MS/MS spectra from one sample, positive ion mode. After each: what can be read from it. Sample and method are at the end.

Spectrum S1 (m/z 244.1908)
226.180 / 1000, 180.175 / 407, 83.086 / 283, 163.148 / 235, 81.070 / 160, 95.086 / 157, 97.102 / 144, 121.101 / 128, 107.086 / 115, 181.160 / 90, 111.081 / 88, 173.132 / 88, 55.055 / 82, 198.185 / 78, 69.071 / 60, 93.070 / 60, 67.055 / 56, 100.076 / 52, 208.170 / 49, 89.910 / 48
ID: Likely formula C13H25NO3 ([M+H]+, ion C13H26NO3+). Class: Fatty Acyls. Retention time: 405 s.
Structure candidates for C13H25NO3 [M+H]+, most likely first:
0.21 13-amino-13-oxotridecanoic acid, NC(=O)CCCCCCCCCCCC(=O)O (in silico)
0.79 none of these
Peak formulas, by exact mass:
m/z 226.180 C13H24NO2+
m/z 208.170 C13H22NO+
m/z 198.185 C12H24NO+
m/z 181.160 C12H21O+
m/z 180.175 C12H22N+
m/z 163.148 C12H19+
m/z 121.101 C9H13+
m/z 111.081 C7H11O+
m/z 107.086 C8H11+
m/z 100.076 C5H10NO+
m/z 97.102 C7H13+
m/z 95.086 C7H11+
m/z 93.070 C7H9+
m/z 83.086 C6H11+
m/z 81.070 C6H9+
m/z 69.071 C5H9+
m/z 67.055 C5H7+
m/z 55.055 C4H7+

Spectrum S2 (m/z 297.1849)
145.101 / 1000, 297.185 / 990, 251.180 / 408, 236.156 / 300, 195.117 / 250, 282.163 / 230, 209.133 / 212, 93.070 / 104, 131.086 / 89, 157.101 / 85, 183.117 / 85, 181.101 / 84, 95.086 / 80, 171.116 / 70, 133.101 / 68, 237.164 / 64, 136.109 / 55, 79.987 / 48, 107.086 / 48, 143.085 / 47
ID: Ion formula C20H25O2+; adduct and structure open. Class: Prenol lipids. Retention time: 435 s.
Peak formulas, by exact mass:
m/z 297.185 C20H25O2+ (precursor)
m/z 251.180 C19H23+
m/z 237.164 C18H21+
m/z 236.156 C18H20+•
m/z 209.133 C16H17+
m/z 195.117 C15H15+
m/z 183.117 C14H15+
m/z 181.101 C14H13+
m/z 171.116 C13H15+
m/z 157.101 C12H13+
m/z 145.101 C11H13+
m/z 143.085 C11H11+
m/z 133.101 C10H13+
m/z 131.086 C10H11+
m/z 107.086 C8H11+
m/z 95.086 C7H11+
m/z 93.070 C7H9+

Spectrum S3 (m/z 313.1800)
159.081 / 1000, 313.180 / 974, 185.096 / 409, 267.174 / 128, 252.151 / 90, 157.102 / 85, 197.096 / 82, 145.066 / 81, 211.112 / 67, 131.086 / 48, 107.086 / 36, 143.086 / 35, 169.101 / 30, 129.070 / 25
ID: Ion formula C20H25O3+; adduct and structure open. Class: Prenol lipids. Retention time: 444 s.
Peak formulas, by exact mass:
m/z 313.180 C20H25O3+ (precursor)
m/z 267.174 C19H23O+
m/z 211.112 C15H15O+
m/z 197.096 C14H13O+
m/z 185.096 C13H13O+
m/z 159.081 C11H11O+
m/z 157.102 C12H13+
m/z 145.066 C10H9O+
m/z 131.086 C10H11+

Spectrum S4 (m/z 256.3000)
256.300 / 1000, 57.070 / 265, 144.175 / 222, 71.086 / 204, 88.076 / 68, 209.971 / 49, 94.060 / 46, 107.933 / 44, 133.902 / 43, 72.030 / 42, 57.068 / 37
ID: Ion formula C17H38N+; adduct and structure open. Class: Organonitrogen compounds. Retention time: 449 s.
Peak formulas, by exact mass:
m/z 256.300 C17H38N+ (precursor)
m/z 144.175 C9H22N+
m/z 71.086 C5H11+
m/z 57.070 C4H9+

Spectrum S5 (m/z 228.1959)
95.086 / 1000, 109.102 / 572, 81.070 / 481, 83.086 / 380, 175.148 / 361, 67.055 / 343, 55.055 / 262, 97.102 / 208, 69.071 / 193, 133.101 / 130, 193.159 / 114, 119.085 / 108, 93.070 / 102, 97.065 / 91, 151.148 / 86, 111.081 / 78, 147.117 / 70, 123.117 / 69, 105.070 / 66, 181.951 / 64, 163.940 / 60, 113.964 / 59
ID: Ion formula C13H26NO2+; adduct and structure open. Class: Fatty Acyls. Retention time: 451 s.
Peak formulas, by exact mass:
m/z 193.159 C13H21O+
m/z 175.148 C13H19+
m/z 151.148 C11H19+
m/z 147.117 C11H15+
m/z 133.101 C10H13+
m/z 123.117 C9H15+
m/z 119.085 C9H11+
m/z 111.081 C7H11O+
m/z 109.102 C8H13+
m/z 105.070 C8H9+
m/z 97.102 C7H13+
m/z 97.065 C6H9O+
m/z 95.086 C7H11+
m/z 93.070 C7H9+
m/z 83.086 C6H11+
m/z 81.070 C6H9+
m/z 69.071 C5H9+
m/z 67.055 C5H7+
m/z 55.055 C4H7+

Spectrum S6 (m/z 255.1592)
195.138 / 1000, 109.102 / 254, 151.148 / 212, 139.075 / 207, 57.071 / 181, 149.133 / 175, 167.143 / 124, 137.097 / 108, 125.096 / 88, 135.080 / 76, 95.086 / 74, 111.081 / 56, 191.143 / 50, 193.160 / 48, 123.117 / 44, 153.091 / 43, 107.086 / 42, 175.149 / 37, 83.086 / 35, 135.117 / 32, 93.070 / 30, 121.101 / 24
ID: Likely formula C14H22O4 ([M+H]+, ion C14H23O4+). Retention time: 463 s.
Peak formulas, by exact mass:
m/z 195.138 C12H19O2+
m/z 193.160 C13H21O+
m/z 191.143 C13H19O+
m/z 167.143 C11H19O+
m/z 153.091 C9H13O2+
m/z 151.148 C11H19+
m/z 149.133 C11H17+
m/z 139.075 C8H11O2+
m/z 137.097 C9H13O+
m/z 135.080 C9H11O+
m/z 125.096 C8H13O+
m/z 123.117 C9H15+
m/z 111.081 C7H11O+
m/z 109.102 C8H13+
m/z 107.086 C8H11+
m/z 95.086 C7H11+
m/z 57.071 C4H9+

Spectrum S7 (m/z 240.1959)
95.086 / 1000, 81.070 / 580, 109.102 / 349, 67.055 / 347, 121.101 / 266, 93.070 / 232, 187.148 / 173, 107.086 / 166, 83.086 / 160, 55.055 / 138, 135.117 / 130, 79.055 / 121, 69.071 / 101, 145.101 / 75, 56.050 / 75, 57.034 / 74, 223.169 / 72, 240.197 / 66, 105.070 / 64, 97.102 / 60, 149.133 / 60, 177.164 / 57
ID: Ion formula C14H26NO2+; adduct and structure open. Retention time: 472 s.
Peak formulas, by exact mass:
m/z 240.197 C14H26NO2+ (precursor)
m/z 187.148 C14H19+
m/z 177.164 C13H21+
m/z 149.133 C11H17+
m/z 145.101 C11H13+
m/z 135.117 C10H15+
m/z 121.101 C9H13+
m/z 109.102 C8H13+
m/z 107.086 C8H11+
m/z 105.070 C8H9+
m/z 97.102 C7H13+
m/z 95.086 C7H11+
m/z 93.070 C7H9+
m/z 83.086 C6H11+
m/z 81.070 C6H9+
m/z 79.055 C6H7+
m/z 69.071 C5H9+
m/z 67.055 C5H7+
m/z 57.034 C3H5O+
m/z 55.055 C4H7+

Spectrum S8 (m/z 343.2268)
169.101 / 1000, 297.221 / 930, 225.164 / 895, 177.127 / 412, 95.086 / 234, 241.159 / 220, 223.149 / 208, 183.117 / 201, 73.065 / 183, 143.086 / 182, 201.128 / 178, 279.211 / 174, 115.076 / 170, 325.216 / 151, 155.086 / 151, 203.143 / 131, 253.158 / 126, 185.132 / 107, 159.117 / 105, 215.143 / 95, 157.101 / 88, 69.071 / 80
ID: Ion formula C22H31O3+; adduct and structure open. Retention time: 500 s.
Peak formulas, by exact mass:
m/z 297.221 C21H29O+
m/z 279.211 C21H27+
m/z 241.159 C17H21O+
m/z 225.164 C17H21+
m/z 223.149 C17H19+
m/z 215.143 C15H19O+
m/z 203.143 C14H19O+
m/z 201.128 C14H17O+
m/z 185.132 C14H17+
m/z 183.117 C14H15+
m/z 177.127 C12H17O+
m/z 169.101 C13H13+
m/z 159.117 C12H15+
m/z 157.101 C12H13+
m/z 155.086 C12H11+
m/z 143.086 C11H11+
m/z 115.076 C6H11O2+
m/z 95.086 C7H11+
m/z 73.065 C4H9O+
m/z 69.071 C5H9+

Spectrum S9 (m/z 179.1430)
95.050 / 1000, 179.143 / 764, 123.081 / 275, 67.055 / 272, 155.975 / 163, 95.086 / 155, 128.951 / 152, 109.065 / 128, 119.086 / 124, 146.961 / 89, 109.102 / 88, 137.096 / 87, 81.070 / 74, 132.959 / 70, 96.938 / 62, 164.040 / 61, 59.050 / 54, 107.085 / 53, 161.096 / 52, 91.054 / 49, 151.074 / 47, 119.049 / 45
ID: Ion formula C12H19O+; adduct and structure open. Retention time: 530 s.
Peak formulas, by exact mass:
m/z 179.143 C12H19O+ (precursor)
m/z 137.096 C9H13O+
m/z 123.081 C8H11O+
m/z 119.086 C9H11+
m/z 109.102 C8H13+
m/z 109.065 C7H9O+
m/z 107.085 C8H11+
m/z 95.086 C7H11+
m/z 95.050 C6H7O+
m/z 91.054 C7H7+
m/z 81.070 C6H9+
m/z 67.055 C5H7+
m/z 59.050 C3H7O+

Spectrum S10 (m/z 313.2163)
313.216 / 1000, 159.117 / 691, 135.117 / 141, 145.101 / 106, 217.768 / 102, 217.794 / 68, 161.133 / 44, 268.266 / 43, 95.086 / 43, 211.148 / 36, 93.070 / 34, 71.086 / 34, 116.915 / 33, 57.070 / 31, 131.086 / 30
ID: Ion formula C21H29O2+; adduct and structure open. Retention time: 545 s.
Peak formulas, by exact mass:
m/z 313.216 C21H29O2+ (precursor)
m/z 211.148 C16H19+
m/z 161.133 C12H17+
m/z 159.117 C12H15+
m/z 145.101 C11H13+
m/z 135.117 C10H15+
m/z 131.086 C10H11+
m/z 95.086 C7H11+
m/z 93.070 C7H9+
m/z 71.086 C5H11+
m/z 57.070 C4H9+

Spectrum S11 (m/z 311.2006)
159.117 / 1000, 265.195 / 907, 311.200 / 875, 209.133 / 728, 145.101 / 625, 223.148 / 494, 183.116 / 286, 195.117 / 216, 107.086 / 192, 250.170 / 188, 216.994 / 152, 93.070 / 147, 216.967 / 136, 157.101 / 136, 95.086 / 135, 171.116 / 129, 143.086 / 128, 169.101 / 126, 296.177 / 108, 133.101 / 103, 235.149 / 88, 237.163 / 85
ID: Ion formula C21H27O2+; adduct and structure open. Retention time: 552 s.
Peak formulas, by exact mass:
m/z 311.200 C21H27O2+ (precursor)
m/z 296.177 C20H24O2+•
m/z 265.195 C20H25+
m/z 235.149 C18H19+
m/z 223.148 C17H19+
m/z 209.133 C16H17+
m/z 195.117 C15H15+
m/z 183.116 C14H15+
m/z 169.101 C13H13+
m/z 159.117 C12H15+
m/z 157.101 C12H13+
m/z 145.101 C11H13+
m/z 143.086 C11H11+
m/z 133.101 C10H13+
m/z 107.086 C8H11+
m/z 95.086 C7H11+
m/z 93.070 C7H9+

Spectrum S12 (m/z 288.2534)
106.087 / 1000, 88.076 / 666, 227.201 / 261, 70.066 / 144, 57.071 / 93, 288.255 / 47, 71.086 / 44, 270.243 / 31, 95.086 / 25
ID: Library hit: Lauryl diethanolamide; C16H33NO3; [M+H]+; C(CCCC)CCCCCCC(=O)N(CCO)CCO. Chain, branch and double-bond positions are not determined. Retention time: 552 s.
Peak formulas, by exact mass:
m/z 288.255 C16H34NO3+ (precursor)
m/z 270.243 C16H32NO2+
m/z 227.201 C14H27O2+
m/z 106.087 C4H12NO2+
m/z 95.086 C7H11+
m/z 88.076 C4H10NO+
m/z 71.086 C5H11+
m/z 70.066 C4H8N+
m/z 57.071 C4H9+

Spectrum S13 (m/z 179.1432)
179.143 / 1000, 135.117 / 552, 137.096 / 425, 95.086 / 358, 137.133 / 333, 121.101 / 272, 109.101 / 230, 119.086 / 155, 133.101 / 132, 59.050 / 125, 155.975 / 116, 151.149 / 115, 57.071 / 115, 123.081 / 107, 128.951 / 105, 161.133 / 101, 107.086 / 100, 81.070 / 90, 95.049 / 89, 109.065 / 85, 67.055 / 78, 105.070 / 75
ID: Likely formula C12H18O ([M+H]+, ion C12H19O+). Retention time: 555 s.
Peak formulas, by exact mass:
m/z 179.143 C12H19O+ (precursor)
m/z 161.133 C12H17+
m/z 151.149 C11H19+
m/z 137.133 C10H17+
m/z 137.096 C9H13O+
m/z 135.117 C10H15+
m/z 133.101 C10H13+
m/z 123.081 C8H11O+
m/z 121.101 C9H13+
m/z 119.086 C9H11+
m/z 109.101 C8H13+
m/z 109.065 C7H9O+
m/z 107.086 C8H11+
m/z 105.070 C8H9+
m/z 95.086 C7H11+
m/z 95.049 C6H7O+
m/z 81.070 C6H9+
m/z 67.055 C5H7+
m/z 59.050 C3H7O+
m/z 57.071 C4H9+

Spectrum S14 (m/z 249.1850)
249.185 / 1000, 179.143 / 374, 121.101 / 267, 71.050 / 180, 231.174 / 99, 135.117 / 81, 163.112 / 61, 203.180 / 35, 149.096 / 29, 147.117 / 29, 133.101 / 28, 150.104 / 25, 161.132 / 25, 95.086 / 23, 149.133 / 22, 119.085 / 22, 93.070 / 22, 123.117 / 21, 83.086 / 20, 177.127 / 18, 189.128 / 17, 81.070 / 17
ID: Ion formula C16H25O2+; adduct and structure open. Retention time: 569 s.
Peak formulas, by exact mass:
m/z 249.185 C16H25O2+ (precursor)
m/z 231.174 C16H23O+
m/z 203.180 C15H23+
m/z 189.128 C13H17O+
m/z 179.143 C12H19O+
m/z 177.127 C12H17O+
m/z 163.112 C11H15O+
m/z 161.132 C12H17+
m/z 149.133 C11H17+
m/z 149.096 C10H13O+
m/z 147.117 C11H15+
m/z 135.117 C10H15+
m/z 133.101 C10H13+
m/z 123.117 C9H15+
m/z 121.101 C9H13+
m/z 119.085 C9H11+
m/z 95.086 C7H11+
m/z 93.070 C7H9+
m/z 83.086 C6H11+
m/z 81.070 C6H9+
m/z 71.050 C4H7O+

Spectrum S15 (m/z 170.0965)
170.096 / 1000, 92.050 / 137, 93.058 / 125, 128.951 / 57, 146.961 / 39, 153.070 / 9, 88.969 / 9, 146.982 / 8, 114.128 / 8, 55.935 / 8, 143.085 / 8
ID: Ion formula C12H12N+; adduct and structure open. Class: Benzene and substituted derivatives. Retention time: 571 s.
Peak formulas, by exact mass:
m/z 170.096 C12H12N+ (precursor)
m/z 153.070 C12H9+
m/z 143.085 C11H11+
m/z 93.058 C6H7N+•
m/z 92.050 C6H6N+

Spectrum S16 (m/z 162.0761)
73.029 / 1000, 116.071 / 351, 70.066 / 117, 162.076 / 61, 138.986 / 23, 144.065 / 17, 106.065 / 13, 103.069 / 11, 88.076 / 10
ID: Ion formula C6H12NO4+; adduct and structure open. Retention time: 572 s.
Peak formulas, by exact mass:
m/z 162.076 C6H12NO4+ (precursor)
m/z 116.071 C5H10NO2+
m/z 73.029 C3H5O2+
m/z 70.066 C4H8N+

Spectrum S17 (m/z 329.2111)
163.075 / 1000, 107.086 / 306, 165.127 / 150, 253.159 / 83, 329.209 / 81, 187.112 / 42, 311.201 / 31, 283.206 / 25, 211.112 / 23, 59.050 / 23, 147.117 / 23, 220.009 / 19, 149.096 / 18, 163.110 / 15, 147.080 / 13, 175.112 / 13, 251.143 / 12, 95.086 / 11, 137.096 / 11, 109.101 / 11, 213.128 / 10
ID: Ion formula C21H29O3+; adduct and structure open. Retention time: 573 s.
Peak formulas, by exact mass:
m/z 329.209 C21H29O3+ (precursor)
m/z 253.159 C18H21O+
m/z 187.112 C13H15O+
m/z 165.127 C11H17O+
m/z 163.075 C10H11O2+
m/z 107.086 C8H11+

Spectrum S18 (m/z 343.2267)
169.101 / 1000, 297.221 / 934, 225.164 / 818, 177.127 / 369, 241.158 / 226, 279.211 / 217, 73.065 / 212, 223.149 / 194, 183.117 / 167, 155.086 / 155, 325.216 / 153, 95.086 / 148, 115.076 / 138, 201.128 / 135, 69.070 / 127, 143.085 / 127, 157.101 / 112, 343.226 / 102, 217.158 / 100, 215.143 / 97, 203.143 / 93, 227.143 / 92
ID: Ion formula C22H31O3+; adduct and structure open. Retention time: 574 s.
Peak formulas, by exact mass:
m/z 343.226 C22H31O3+ (precursor)
m/z 325.216 C22H29O2+
m/z 297.221 C21H29O+
m/z 279.211 C21H27+
m/z 225.164 C17H21+
m/z 223.149 C17H19+
m/z 215.143 C15H19O+
m/z 203.143 C14H19O+
m/z 201.128 C14H17O+
m/z 183.117 C14H15+
m/z 177.127 C12H17O+
m/z 169.101 C13H13+
m/z 157.101 C12H13+
m/z 155.086 C12H11+
m/z 143.085 C11H11+
m/z 115.076 C6H11O2+
m/z 95.086 C7H11+
m/z 73.065 C4H9O+
m/z 69.070 C5H9+

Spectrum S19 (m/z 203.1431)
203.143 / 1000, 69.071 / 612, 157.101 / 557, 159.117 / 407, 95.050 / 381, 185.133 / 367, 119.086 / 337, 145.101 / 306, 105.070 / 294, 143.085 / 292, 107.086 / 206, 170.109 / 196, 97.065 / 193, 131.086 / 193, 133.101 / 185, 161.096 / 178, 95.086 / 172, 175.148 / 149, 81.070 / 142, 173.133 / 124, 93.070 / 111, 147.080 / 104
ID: Ion formula C14H19O+; adduct and structure open. Retention time: 575 s.
Peak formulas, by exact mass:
m/z 203.143 C14H19O+ (precursor)
m/z 185.133 C14H17+
m/z 175.148 C13H19+
m/z 173.133 C13H17+
m/z 170.109 C13H14+•
m/z 161.096 C11H13O+
m/z 159.117 C12H15+
m/z 157.101 C12H13+
m/z 147.080 C10H11O+
m/z 145.101 C11H13+
m/z 143.085 C11H11+
m/z 133.101 C10H13+
m/z 131.086 C10H11+
m/z 119.086 C9H11+
m/z 107.086 C8H11+
m/z 105.070 C8H9+
m/z 97.065 C6H9O+
m/z 95.086 C7H11+
m/z 95.050 C6H7O+
m/z 93.070 C7H9+
m/z 81.070 C6H9+
m/z 69.071 C5H9+

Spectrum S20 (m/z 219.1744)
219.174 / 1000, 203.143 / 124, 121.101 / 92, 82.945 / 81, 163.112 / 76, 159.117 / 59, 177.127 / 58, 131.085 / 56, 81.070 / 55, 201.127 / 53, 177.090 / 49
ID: Ion formula C15H23O+; adduct and structure open. Retention time: 581 s.
Structure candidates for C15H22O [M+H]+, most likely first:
0.11 2,3,5,9-tetramethyltricyclo[6.3.0.01,5]undec-2-en-4-one, CC1=C(C)C23CCC(C)C2CCC3(C)C1=O
0.08 2,2,7,7-tetramethyltricyclo[6.2.1.01,6]undec-5-en-11-one, CC1(C)C2=CCCC(C)(C)C23CCC1C3=O
0.06 2,2,7,7-tetramethyltricyclo[6.2.1.01,6]undec-5-en-4-one, CC1(C)C2=CC(=O)CC(C)(C)C23CCC1C3
0.06 C=C(C)C1C2C(C)CCC2C2(C)C(=O)CC12
0.69 none of these
Peak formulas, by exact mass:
m/z 219.174 C15H23O+ (precursor)
m/z 203.143 C14H19O+
m/z 163.112 C11H15O+
m/z 159.117 C12H15+
m/z 131.085 C10H11+
m/z 121.101 C9H13+
m/z 81.070 C6H9+

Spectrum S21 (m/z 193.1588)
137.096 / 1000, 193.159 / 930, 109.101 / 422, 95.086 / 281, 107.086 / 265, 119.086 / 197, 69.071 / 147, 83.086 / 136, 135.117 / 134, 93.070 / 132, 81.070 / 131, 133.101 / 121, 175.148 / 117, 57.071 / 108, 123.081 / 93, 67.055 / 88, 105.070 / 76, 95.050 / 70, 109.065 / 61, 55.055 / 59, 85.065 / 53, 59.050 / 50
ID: Likely formula C13H20O ([M+H]+, ion C13H21O+). Retention time: 587 s.
Structure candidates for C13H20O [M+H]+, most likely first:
0.29 beta-ionone, CC(=O)C=CC1=C(C)CCCC1(C)C
0.04 2-methyl-3-(2,6,6-trimethylcyclohex-2-en-1-yl)prop-2-enal, CC(C=O)=CC1C(C)=CCCC1(C)C
0.04 3a,6-dimethyl-6a-propan-2-yl-3,4-dihydro-1H-pentalen-2-one, CC1=CCC2(C)CC(=O)CC12C(C)C
0.03 CC(C)=C1CCC2(C)CC(=O)CC12C
0.60 none of these
Peak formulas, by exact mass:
m/z 193.159 C13H21O+ (precursor)
m/z 175.148 C13H19+
m/z 137.096 C9H13O+
m/z 135.117 C10H15+
m/z 133.101 C10H13+
m/z 123.081 C8H11O+
m/z 119.086 C9H11+
m/z 109.101 C8H13+
m/z 109.065 C7H9O+
m/z 107.086 C8H11+
m/z 105.070 C8H9+
m/z 95.086 C7H11+
m/z 95.050 C6H7O+
m/z 93.070 C7H9+
m/z 85.065 C5H9O+
m/z 83.086 C6H11+
m/z 81.070 C6H9+
m/z 69.071 C5H9+
m/z 67.055 C5H7+
m/z 59.050 C3H7O+
m/z 57.071 C4H9+
m/z 55.055 C4H7+

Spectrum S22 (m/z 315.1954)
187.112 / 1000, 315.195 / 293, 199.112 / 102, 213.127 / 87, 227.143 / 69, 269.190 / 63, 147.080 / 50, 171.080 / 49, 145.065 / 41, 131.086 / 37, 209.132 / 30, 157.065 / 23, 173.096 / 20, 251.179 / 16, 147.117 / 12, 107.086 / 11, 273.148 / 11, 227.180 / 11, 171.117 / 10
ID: [M+H]+, C20H26O3, CC(C)c1ccc2c(c1)C(=O)CC1C(C)(C(=O)O)CCCC21C, 1,4a-dimethyl-9-oxo-7-propan-2-yl-3,4,10,10a-tetrahydro-2H-phenanthrene-1-carboxylic acid [level 2]. (Lipids and lipid-like molecules / Prenol lipids). Retention time: 588 s.
Peak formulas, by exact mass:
m/z 315.195 C20H27O3+ (precursor)
m/z 273.148 C17H21O3+
m/z 227.180 C17H23+
m/z 227.143 C16H19O+
m/z 213.127 C15H17O+
m/z 209.132 C16H17+
m/z 199.112 C14H15O+
m/z 187.112 C13H15O+
m/z 173.096 C12H13O+
m/z 171.080 C12H11O+
m/z 147.080 C10H11O+
m/z 145.065 C10H9O+
m/z 131.086 C10H11+

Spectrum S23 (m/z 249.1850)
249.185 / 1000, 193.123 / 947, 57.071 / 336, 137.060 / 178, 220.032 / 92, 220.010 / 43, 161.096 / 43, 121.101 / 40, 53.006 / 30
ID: Ion formula C16H25O2+; adduct and structure open. Retention time: 599 s.
Peak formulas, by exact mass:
m/z 249.185 C16H25O2+ (precursor)
m/z 193.123 C12H17O2+
m/z 161.096 C11H13O+
m/z 137.060 C8H9O2+
m/z 121.101 C9H13+
m/z 57.071 C4H9+

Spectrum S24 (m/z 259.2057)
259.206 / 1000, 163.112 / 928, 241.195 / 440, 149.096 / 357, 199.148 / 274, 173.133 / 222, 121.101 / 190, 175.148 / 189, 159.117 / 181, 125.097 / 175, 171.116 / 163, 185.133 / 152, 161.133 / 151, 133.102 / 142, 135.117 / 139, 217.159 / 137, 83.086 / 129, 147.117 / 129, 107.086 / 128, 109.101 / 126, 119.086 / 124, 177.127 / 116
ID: Ion formula C18H27O+; adduct and structure open. Retention time: 616 s.
Peak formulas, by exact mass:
m/z 259.206 C18H27O+ (precursor)
m/z 241.195 C18H25+
m/z 217.159 C15H21O+
m/z 199.148 C15H19+
m/z 185.133 C14H17+
m/z 177.127 C12H17O+
m/z 175.148 C13H19+
m/z 173.133 C13H17+
m/z 163.112 C11H15O+
m/z 161.133 C12H17+
m/z 159.117 C12H15+
m/z 149.096 C10H13O+
m/z 147.117 C11H15+
m/z 135.117 C10H15+
m/z 133.102 C10H13+
m/z 125.097 C8H13O+
m/z 121.101 C9H13+
m/z 119.086 C9H11+
m/z 109.101 C8H13+
m/z 107.086 C8H11+
m/z 83.086 C6H11+

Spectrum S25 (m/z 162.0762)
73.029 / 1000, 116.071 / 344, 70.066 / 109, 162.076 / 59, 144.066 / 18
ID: Ion formula C6H12NO4+; adduct and structure open. Retention time: 616 s.
Peak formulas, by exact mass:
m/z 162.076 C6H12NO4+ (precursor)
m/z 116.071 C5H10NO2+
m/z 73.029 C3H5O2+
m/z 70.066 C4H8N+

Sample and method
Instrument: Q Exactive HF
Run type: blank
Dataset: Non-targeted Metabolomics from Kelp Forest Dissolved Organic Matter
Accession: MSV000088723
